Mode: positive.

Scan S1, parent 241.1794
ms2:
  67.0537: 10  # C5H7+
  79.0536: 33  # C6H7+
  81.0693: 42  # C6H9+
  91.0536: 11  # C7H7+
  93.0694: 30  # C7H9+
  95.0849: 41  # C7H11+
  97.1003: 9  # C7H13+
  99.0801: 11  # C6H11O+
  107.0849: 27  # C8H11+
  109.1005: 10  # C8H13+
  111.0434: 14  # C6H7O2+
  121.1007: 36  # C9H13+
  123.1167: 17  # C9H15+
  129.0547: 20  # C6H9O3+
  163.1480: 100  # C12H19+
  164.1513: 15
  181.1587: 66  # C12H21O+
  187.1485: 9  # C14H19+
  205.1579: 12  # C14H21O+
  221.1544: 15
  223.1693: 20  # C14H23O2+
  241.1798: 36  # precursor
The ion is C14H25O3+. RT 446 s.

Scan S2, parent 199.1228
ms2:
  80.0487: 9  # C5H6N+
  91.0537: 13  # C7H7+
  115.0535: 4  # C9H7+
  121.0758: 6  # C7H9N2+
  161.1331: 4
  199.1228: 100  # precursor
Likely formula C13H14N2 ([M+H]+, ion C13H15N2+). RT 447 s.
Chance of each structure for C13H14N2 [M+H]+: 0.12 N'-Benzyl-N'-methyl-2-aminopyridine, CN(Cc1ccccc1)c1ccccn1; 0.03 N-benzyl-4-methylpyridin-2-amine, Cc1ccnc(NCc2ccccc2)c1; 0.85 other

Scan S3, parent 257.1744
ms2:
  79.0537: 34  # C6H7+
  81.0694: 33  # C6H9+
  91.0538: 21  # C7H7+
  93.0694: 41  # C7H9+
  95.0854: 32  # C7H11+
  97.0647: 16  # C6H9O+
  105.0696: 21  # C8H9+
  107.0853: 31  # C8H11+
  119.0855: 21  # C9H11+
  121.1007: 49  # C9H13+
  161.1323: 65  # C12H17+
  163.1474: 33  # C12H19+
  179.1432: 24  # C12H19O+
  181.1586: 29  # C12H21O+
  197.1536: 58  # C12H21O2+
  198.1574: 12
  203.1431: 19  # C14H19O+
  221.1535: 100  # C14H21O2+
  222.1568: 16
  223.1701: 14
  239.1641: 25  # C14H23O3+
  241.1801: 16
Likely formula C14H24O4 ([M+H]+, ion C14H25O4+). RT 447 s.

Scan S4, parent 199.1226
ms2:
  80.0495: 9  # C5H6N+
  91.0538: 22  # C7H7+
  115.0538: 13  # C9H7+
  121.0761: 6  # C7H9N2+
  124.0400: 6
  161.1314: 4
  183.0919: 4  # C12H11N2+
  197.1067: 4
  199.1227: 100  # precursor
Likely formula C13H14N2 ([M+H]+, ion C13H15N2+). RT 448 s.
Chance of each structure for C13H14N2 [M+H]+: 0.07 2-benzyl-3,5-dimethylpyrazine, Cc1cnc(Cc2ccccc2)c(C)n1; 0.03 5-benzyl-2,3-dimethylpyrazine, Cc1ncc(Cc2ccccc2)nc1C; 0.90 other

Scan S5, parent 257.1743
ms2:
  79.0539: 50  # C6H7+
  81.0692: 33  # C6H9+
  91.0540: 24  # C7H7+
  93.0694: 35  # C7H9+
  95.0849: 38  # C7H11+
  105.0694: 27  # C8H9+
  107.0853: 51  # C8H11+
  119.0852: 28  # C9H11+
  121.1014: 40  # C9H13+
  131.0855: 15  # C10H11+
  133.1013: 15  # C10H13+
  147.1168: 13  # C11H15+
  161.1324: 62  # C12H17+
  163.1478: 20  # C12H19+
  175.1478: 13  # C13H19+
  179.1433: 23  # C12H19O+
  181.1582: 16  # C12H21O+
  197.1537: 63  # C12H21O2+
  203.1423: 25  # C14H19O+
  221.1536: 100  # C14H21O2+
  222.1567: 17
  239.1648: 22
Likely formula C14H24O4 ([M+H]+, ion C14H25O4+). RT 450 s.

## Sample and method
Acquired on: impact II
Method: positive mode, impact II
Run type: blank
Project: 04142022 B.cenocepacia pigment specific metabolism
